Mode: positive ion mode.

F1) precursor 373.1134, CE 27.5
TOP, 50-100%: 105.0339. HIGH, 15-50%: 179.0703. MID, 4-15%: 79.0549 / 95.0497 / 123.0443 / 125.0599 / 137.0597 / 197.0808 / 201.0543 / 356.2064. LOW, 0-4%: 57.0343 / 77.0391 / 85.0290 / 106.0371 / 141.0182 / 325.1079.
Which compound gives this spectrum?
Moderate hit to 6-(3-benzoyloxy-2-hydroxypropoxy)-3,4,5-trihydroxyoxane-2-carboxylic acid, O=C(OCC(O)COC1OC(C(=O)O)C(O)C(O)C1O)c1ccccc1; C16H20O10 as [M+H]+. The formula is firmer than the structure.
Assigned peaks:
  201.0543 C12H9O3+
  197.0808 C10H13O4+
  179.0703 C10H11O3+
  141.0182 C6H5O4+
  123.0443 C7H7O2+
  105.0339 C7H5O+
  95.0497 C6H7O+
  85.0290 C4H5O2+
  79.0549 C6H7+
  77.0391 C6H5+

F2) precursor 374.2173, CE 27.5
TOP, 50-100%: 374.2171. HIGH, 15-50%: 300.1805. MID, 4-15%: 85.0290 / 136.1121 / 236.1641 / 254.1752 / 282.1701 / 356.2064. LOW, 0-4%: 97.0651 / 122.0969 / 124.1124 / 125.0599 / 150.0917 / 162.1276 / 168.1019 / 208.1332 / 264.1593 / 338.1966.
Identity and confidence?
Likely formula C18H31NO7 ([M+H]+, ion C18H32NO7+). Estimated probability 0.92.
Assigned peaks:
  374.2171 C18H32NO7+ precursor
  356.2064 C18H30NO6+ (H2O lost)
  338.1966 C18H28NO5+ (2 H2O lost)
  300.1805 C15H26NO5+ (C3H6O2 lost)
  282.1701 C15H24NO4+ (C3H8O3 lost)
  264.1593 C15H22NO3+
  254.1752 C14H24NO3+
  236.1641 C14H22NO2+
  208.1332 C12H18NO2+
  168.1019 C9H14NO2+
  162.1276 C11H16N+
  150.0917 C9H12NO+
  136.1121 C9H14N+
  125.0599 C7H9O2+
  124.1124 C8H14N+
  122.0969 C8H12N+
  97.0651 C6H9O+
  85.0290 C4H5O2+

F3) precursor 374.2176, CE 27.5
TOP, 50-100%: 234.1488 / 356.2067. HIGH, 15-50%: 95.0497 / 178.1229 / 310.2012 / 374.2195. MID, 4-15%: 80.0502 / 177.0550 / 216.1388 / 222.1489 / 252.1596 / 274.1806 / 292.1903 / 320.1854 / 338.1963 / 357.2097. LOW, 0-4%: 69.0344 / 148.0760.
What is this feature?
Likely formula C18H31NO7 ([M+H]+, ion C18H32NO7+). Estimated probability 0.94.
Assigned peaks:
  374.2195 C18H32NO7+ precursor
  356.2067 C18H30NO6+ (H2O lost)
  338.1963 C18H28NO5+ (2 H2O lost)
  320.1854 C18H26NO4+ (3 H2O lost)
  310.2012 C17H28NO4+ (CH2O2 + H2O lost)
  292.1903 C17H26NO3+ (CH6O4 lost)
  274.1806 C17H24NO2+
  252.1596 C14H22NO3+
  222.1489 C13H20NO2+
  178.1229 C11H16NO+
  177.0550 C10H9O3+
  95.0497 C6H7O+
  80.0502 C5H6N+

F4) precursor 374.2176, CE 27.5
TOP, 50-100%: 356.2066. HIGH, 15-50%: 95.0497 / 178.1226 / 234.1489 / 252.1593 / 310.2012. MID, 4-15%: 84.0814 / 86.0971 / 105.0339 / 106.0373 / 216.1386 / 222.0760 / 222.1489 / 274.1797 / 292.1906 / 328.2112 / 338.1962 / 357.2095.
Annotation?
Likely formula C18H31NO7 ([M+H]+, ion C18H32NO7+). Estimated probability 0.94.
Assigned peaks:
  356.2066 C18H30NO6+ (H2O lost)
  338.1962 C18H28NO5+ (2 H2O lost)
  328.2112 C17H30NO5+ (CH2O2 lost)
  310.2012 C17H28NO4+ (CH2O2 + H2O lost)
  292.1906 C17H26NO3+ (CH6O4 lost)
  274.1797 C17H24NO2+
  252.1593 C14H22NO3+
  222.1489 C13H20NO2+
  178.1226 C11H16NO+
  105.0339 C7H5O+
  95.0497 C6H7O+
  86.0971 C5H12N+
  84.0814 C5H10N+

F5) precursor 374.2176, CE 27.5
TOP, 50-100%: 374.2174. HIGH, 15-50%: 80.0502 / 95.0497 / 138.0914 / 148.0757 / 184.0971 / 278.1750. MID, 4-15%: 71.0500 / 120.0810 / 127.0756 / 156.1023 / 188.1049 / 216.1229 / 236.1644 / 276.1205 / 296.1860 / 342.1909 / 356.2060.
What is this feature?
Likely formula C18H31NO7 ([M+H]+, ion C18H32NO7+). Estimated probability 0.95.
Assigned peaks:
  374.2174 C18H32NO7+ precursor
  356.2060 C18H30NO6+ (H2O lost)
  342.1909 C17H28NO6+ (CH4O lost)
  296.1860 C16H26NO4+ (C2H6O3 lost)
  278.1750 C16H24NO3+ (C2H8O4 lost)
  236.1644 C14H22NO2+
  216.1229 C10H18NO4+
  184.0971 C9H14NO3+
  156.1023 C8H14NO2+
  148.0757 C9H10NO+
  138.0914 C8H12NO+
  127.0756 C7H11O2+
  120.0810 C8H10N+
  95.0497 C6H7O+
  80.0502 C5H6N+
  71.0500 C4H7O+

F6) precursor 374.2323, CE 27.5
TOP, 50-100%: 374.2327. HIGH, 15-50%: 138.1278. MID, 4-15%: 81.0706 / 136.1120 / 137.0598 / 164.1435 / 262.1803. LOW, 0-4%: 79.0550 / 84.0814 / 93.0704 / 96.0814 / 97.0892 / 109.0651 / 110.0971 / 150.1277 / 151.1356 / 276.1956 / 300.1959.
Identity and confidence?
Likely formula C22H31NO4 ([M+H]+, ion C22H32NO4+). Estimated probability 0.98.
Assigned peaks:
  374.2327 C22H32NO4+ precursor
  300.1959 C19H26NO2+ (C3H6O2 lost)
  276.1956 C17H26NO2+ (C5H6O2 lost)
  262.1803 C16H24NO2+
  164.1435 C11H18N+
  150.1277 C10H16N+
  138.1278 C9H16N+
  137.0598 C8H9O2+
  136.1120 C9H14N+
  110.0971 C7H12N+
  109.0651 C7H9O+
  96.0814 C6H10N+
  93.0704 C7H9+
  84.0814 C5H10N+
  81.0706 C6H9+
  79.0550 C6H7+

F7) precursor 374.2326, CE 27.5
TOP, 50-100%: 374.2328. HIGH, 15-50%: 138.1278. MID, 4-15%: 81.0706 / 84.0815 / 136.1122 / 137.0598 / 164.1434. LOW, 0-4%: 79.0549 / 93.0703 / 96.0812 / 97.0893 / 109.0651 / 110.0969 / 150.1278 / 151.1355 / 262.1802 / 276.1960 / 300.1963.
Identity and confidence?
Likely formula C22H31NO4 ([M+H]+, ion C22H32NO4+). Estimated probability 0.98.
Assigned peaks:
  374.2328 C22H32NO4+ precursor
  300.1963 C19H26NO2+ (C3H6O2 lost)
  276.1960 C17H26NO2+ (C5H6O2 lost)
  262.1802 C16H24NO2+
  164.1434 C11H18N+
  150.1278 C10H16N+
  138.1278 C9H16N+
  137.0598 C8H9O2+
  136.1122 C9H14N+
  110.0969 C7H12N+
  109.0651 C7H9O+
  96.0812 C6H10N+
  93.0703 C7H9+
  84.0815 C5H10N+
  81.0706 C6H9+
  79.0549 C6H7+

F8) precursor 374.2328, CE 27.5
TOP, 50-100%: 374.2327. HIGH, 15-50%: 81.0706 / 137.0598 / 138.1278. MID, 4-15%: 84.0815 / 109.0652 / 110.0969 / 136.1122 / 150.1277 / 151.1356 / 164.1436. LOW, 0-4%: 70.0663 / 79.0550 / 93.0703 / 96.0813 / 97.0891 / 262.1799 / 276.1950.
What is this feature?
Likely formula C22H31NO4 ([M+H]+, ion C22H32NO4+). Estimated probability 0.98.
Assigned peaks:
  374.2327 C22H32NO4+ precursor
  276.1950 C17H26NO2+ (C5H6O2 lost)
  262.1799 C16H24NO2+
  164.1436 C11H18N+
  150.1277 C10H16N+
  138.1278 C9H16N+
  137.0598 C8H9O2+
  136.1122 C9H14N+
  110.0969 C7H12N+
  109.0652 C7H9O+
  96.0813 C6H10N+
  93.0703 C7H9+
  84.0815 C5H10N+
  81.0706 C6H9+
  79.0550 C6H7+

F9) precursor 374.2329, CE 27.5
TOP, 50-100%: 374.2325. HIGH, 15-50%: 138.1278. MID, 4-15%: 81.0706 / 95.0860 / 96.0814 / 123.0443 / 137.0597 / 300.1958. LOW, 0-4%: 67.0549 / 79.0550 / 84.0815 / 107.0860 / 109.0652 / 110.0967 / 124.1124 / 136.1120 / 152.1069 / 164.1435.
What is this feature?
Likely formula C22H31NO4 ([M+H]+, ion C22H32NO4+). Estimated probability 0.96.
Assigned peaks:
  374.2325 C22H32NO4+ precursor
  300.1958 C19H26NO2+ (C3H6O2 lost)
  164.1435 C11H18N+
  152.1069 C9H14NO+
  138.1278 C9H16N+
  137.0597 C8H9O2+
  136.1120 C9H14N+
  124.1124 C8H14N+
  123.0443 C7H7O2+
  110.0967 C7H12N+
  109.0652 C7H9O+
  107.0860 C8H11+
  96.0814 C6H10N+
  95.0860 C7H11+
  84.0815 C5H10N+
  81.0706 C6H9+
  79.0550 C6H7+
  67.0549 C5H7+

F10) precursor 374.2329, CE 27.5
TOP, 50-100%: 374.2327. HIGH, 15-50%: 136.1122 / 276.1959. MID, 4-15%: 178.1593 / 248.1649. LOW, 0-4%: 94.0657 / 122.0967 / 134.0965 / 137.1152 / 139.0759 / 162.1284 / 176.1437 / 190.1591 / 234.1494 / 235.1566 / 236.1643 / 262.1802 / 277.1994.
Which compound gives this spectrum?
The ion is C22H32NO4+. Estimated probability 1.00.
Assigned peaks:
  374.2327 C22H32NO4+ precursor
  276.1959 C17H26NO2+ (C5H6O2 lost)
  262.1802 C16H24NO2+
  248.1649 C15H22NO2+
  236.1643 C14H22NO2+
  234.1494 C14H20NO2+
  178.1593 C12H20N+
  176.1437 C12H18N+
  162.1284 C11H16N+
  136.1122 C9H14N+

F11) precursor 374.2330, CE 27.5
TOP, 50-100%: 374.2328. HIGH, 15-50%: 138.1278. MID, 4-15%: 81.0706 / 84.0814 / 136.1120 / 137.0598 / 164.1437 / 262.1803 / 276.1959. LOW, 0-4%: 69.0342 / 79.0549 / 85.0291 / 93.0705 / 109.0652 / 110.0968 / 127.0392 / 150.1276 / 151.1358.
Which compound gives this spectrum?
Likely formula C22H31NO4 ([M+H]+, ion C22H32NO4+). Estimated probability 0.96.
Assigned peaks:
  374.2328 C22H32NO4+ precursor
  276.1959 C17H26NO2+ (C5H6O2 lost)
  262.1803 C16H24NO2+
  164.1437 C11H18N+
  150.1276 C10H16N+
  138.1278 C9H16N+
  137.0598 C8H9O2+
  136.1120 C9H14N+
  127.0392 C6H7O3+
  110.0968 C7H12N+
  109.0652 C7H9O+
  93.0705 C7H9+
  85.0291 C4H5O2+
  84.0814 C5H10N+
  81.0706 C6H9+
  79.0549 C6H7+
  69.0342 C4H5O+

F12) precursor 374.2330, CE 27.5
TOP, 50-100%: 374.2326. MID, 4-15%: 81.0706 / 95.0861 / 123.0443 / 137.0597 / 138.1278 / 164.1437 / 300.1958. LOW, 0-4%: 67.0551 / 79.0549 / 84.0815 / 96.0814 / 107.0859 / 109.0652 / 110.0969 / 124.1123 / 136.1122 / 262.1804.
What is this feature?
Likely formula C22H31NO4 ([M+H]+, ion C22H32NO4+). Estimated probability 0.96.
Assigned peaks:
  374.2326 C22H32NO4+ precursor
  300.1958 C19H26NO2+ (C3H6O2 lost)
  262.1804 C16H24NO2+
  164.1437 C11H18N+
  138.1278 C9H16N+
  137.0597 C8H9O2+
  136.1122 C9H14N+
  124.1123 C8H14N+
  123.0443 C7H7O2+
  110.0969 C7H12N+
  109.0652 C7H9O+
  107.0859 C8H11+
  96.0814 C6H10N+
  95.0861 C7H11+
  84.0815 C5H10N+
  81.0706 C6H9+
  79.0549 C6H7+
  67.0551 C5H7+

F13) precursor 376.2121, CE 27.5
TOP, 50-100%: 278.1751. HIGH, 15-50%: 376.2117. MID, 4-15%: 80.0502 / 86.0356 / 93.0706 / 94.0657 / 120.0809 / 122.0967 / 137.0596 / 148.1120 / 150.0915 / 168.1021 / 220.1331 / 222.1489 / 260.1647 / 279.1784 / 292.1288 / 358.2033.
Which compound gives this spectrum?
Likely formula C21H29NO5 ([M+H]+, ion C21H30NO5+). Estimated probability 0.97.
Assigned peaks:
  376.2117 C21H30NO5+ precursor
  278.1751 C16H24NO3+ (C5H6O2 lost)
  260.1647 C16H22NO2+
  222.1489 C13H20NO2+
  220.1331 C13H18NO2+
  168.1021 C9H14NO2+
  150.0915 C9H12NO+
  148.1120 C10H14N+
  137.0596 C8H9O2+
  122.0967 C8H12N+
  120.0809 C8H10N+
  94.0657 C6H8N+
  93.0706 C7H9+
  80.0502 C5H6N+

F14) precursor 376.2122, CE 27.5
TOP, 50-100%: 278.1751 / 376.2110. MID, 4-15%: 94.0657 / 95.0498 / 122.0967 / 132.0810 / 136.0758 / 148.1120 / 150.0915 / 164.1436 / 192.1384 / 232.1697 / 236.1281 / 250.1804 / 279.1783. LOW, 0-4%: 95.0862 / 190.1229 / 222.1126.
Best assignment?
The ion is C21H30NO5+. Estimated probability 0.98.
Assigned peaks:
  376.2110 C21H30NO5+ precursor
  278.1751 C16H24NO3+ (C5H6O2 lost)
  250.1804 C15H24NO2+
  236.1281 C13H18NO3+
  232.1697 C15H22NO+
  192.1384 C12H18NO+
  164.1436 C11H18N+
  150.0915 C9H12NO+
  148.1120 C10H14N+
  136.0758 C8H10NO+
  132.0810 C9H10N+
  122.0967 C8H12N+
  95.0498 C6H7O+
  94.0657 C6H8N+

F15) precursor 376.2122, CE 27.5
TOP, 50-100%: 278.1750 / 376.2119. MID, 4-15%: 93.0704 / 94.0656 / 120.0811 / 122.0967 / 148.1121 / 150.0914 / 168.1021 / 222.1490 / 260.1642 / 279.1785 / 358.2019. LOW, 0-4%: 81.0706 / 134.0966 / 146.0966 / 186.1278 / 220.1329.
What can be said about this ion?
Likely formula C21H29NO5 ([M+H]+, ion C21H30NO5+). Estimated probability 0.97.
Assigned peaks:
  376.2119 C21H30NO5+ precursor
  358.2019 C21H28NO4+ (H2O lost)
  278.1750 C16H24NO3+ (C5H6O2 lost)
  260.1642 C16H22NO2+
  222.1490 C13H20NO2+
  168.1021 C9H14NO2+
  150.0914 C9H12NO+
  148.1121 C10H14N+
  122.0967 C8H12N+
  120.0811 C8H10N+
  94.0656 C6H8N+
  93.0704 C7H9+

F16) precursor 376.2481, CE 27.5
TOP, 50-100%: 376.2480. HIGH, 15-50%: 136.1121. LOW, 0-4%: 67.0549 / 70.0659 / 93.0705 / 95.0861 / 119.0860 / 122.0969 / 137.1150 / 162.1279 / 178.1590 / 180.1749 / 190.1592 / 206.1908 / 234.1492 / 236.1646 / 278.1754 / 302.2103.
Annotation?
The ion is C22H34NO4+. Estimated probability 1.00.
Assigned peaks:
  376.2480 C22H34NO4+ precursor
  236.1646 C14H22NO2+
  234.1492 C14H20NO2+
  206.1908 C14H24N+
  136.1121 C9H14N+
  122.0969 C8H12N+
  70.0659 C4H8N+

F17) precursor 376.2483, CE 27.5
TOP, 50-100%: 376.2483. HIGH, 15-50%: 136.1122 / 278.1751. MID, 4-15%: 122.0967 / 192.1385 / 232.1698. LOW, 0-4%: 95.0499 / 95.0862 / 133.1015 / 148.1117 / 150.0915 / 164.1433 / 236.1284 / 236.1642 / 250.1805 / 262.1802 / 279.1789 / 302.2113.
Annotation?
The ion is C22H34NO4+. Estimated probability 0.91.
Assigned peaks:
  376.2483 C22H34NO4+ precursor
  302.2113 C19H28NO2+ (C3H6O2 lost)
  278.1751 C16H24NO3+ (C6H10O lost)
  262.1802 C16H24NO2+
  250.1805 C15H24NO2+
  236.1642 C14H22NO2+
  236.1284 C13H18NO3+
  232.1698 C15H22NO+
  192.1385 C12H18NO+
  164.1433 C11H18N+
  150.0915 C9H12NO+
  148.1117 C10H14N+
  136.1122 C9H14N+
  133.1015 C10H13+
  122.0967 C8H12N+
  95.0862 C7H11+
  95.0499 C6H7O+

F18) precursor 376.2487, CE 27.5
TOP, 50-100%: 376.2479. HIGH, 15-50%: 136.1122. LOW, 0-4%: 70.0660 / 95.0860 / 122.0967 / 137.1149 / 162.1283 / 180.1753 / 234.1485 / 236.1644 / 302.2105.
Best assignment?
Likely formula C22H33NO4 ([M+H]+, ion C22H34NO4+). Estimated probability 0.91.
Assigned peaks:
  376.2479 C22H34NO4+ precursor
  236.1644 C14H22NO2+
  234.1485 C14H20NO2+
  136.1122 C9H14N+
  70.0660 C4H8N+
Candidates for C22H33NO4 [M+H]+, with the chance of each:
  Neotuberostemonine, CCC1C2CCCCN3C(C4CC(C)C(=O)O4)CC(C4C(C)C(=O)OC14)C23 (20%)
  CCC1C2CC(C)(C(=O)O2)C23CCC(C4CC(C)C(=O)O4)N2CCCCC13 (6%)
  none of these (74%)

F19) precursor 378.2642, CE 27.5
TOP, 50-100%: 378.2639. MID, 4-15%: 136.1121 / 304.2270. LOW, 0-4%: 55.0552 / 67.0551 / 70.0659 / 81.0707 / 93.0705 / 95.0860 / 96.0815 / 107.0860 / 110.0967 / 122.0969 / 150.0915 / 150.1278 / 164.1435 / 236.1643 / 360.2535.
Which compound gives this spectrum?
The ion is C22H36NO4+. Estimated probability 1.00.
Assigned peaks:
  378.2639 C22H36NO4+ precursor
  360.2535 C22H34NO3+ (H2O lost)
  304.2270 C19H30NO2+ (C3H6O2 lost)
  236.1643 C14H22NO2+
  164.1435 C11H18N+
  150.1278 C10H16N+
  150.0915 C9H12NO+
  136.1121 C9H14N+
  122.0969 C8H12N+
  110.0967 C7H12N+
  107.0860 C8H11+
  96.0815 C6H10N+
  95.0860 C7H11+
  93.0705 C7H9+
  81.0707 C6H9+
  70.0659 C4H8N+
  67.0551 C5H7+
  55.0552 C4H7+

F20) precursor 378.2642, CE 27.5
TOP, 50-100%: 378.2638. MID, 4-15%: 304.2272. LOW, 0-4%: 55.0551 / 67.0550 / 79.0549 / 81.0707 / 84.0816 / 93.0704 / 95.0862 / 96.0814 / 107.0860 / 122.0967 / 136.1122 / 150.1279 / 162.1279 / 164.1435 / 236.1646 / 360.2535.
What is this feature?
The ion is C22H36NO4+. Estimated probability 1.00.
Assigned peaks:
  378.2638 C22H36NO4+ precursor
  360.2535 C22H34NO3+ (H2O lost)
  304.2272 C19H30NO2+ (C3H6O2 lost)
  236.1646 C14H22NO2+
  164.1435 C11H18N+
  162.1279 C11H16N+
  150.1279 C10H16N+
  136.1122 C9H14N+
  122.0967 C8H12N+
  107.0860 C8H11+
  96.0814 C6H10N+
  95.0862 C7H11+
  93.0704 C7H9+
  84.0816 C5H10N+
  81.0707 C6H9+
  79.0549 C6H7+
  67.0550 C5H7+
  55.0551 C4H7+

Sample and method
Source given for the study: Stemona japonica
Mass spectrometer: Q Exactive
Study: Reference metabolome of Stemona japonica, several tissues, redundant spectra removed
